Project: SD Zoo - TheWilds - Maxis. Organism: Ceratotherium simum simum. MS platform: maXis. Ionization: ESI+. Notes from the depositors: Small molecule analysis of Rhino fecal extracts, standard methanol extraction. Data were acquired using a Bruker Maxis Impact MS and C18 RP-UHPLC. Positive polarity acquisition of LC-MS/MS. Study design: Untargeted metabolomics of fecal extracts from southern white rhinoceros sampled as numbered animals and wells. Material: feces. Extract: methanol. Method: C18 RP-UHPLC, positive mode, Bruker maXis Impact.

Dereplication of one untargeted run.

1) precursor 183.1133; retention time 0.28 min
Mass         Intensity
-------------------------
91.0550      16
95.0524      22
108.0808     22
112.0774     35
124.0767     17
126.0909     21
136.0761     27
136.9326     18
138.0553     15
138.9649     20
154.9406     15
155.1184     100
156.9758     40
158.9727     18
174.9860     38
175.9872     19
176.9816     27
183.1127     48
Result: The ion is C9H15N2O2+.

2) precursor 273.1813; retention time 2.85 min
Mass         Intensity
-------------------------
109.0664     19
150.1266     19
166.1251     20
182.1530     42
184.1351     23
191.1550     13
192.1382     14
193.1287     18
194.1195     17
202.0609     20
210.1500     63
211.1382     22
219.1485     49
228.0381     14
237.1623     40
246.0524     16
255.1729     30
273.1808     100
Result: Best ion formula, uncertain: C13H25N2O4+.

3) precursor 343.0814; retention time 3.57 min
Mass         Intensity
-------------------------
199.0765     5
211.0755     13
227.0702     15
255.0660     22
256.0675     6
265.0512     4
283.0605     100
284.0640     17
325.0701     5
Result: Ion C18H15O7+, likely [M+H]+ of C18H14O7; structure open.
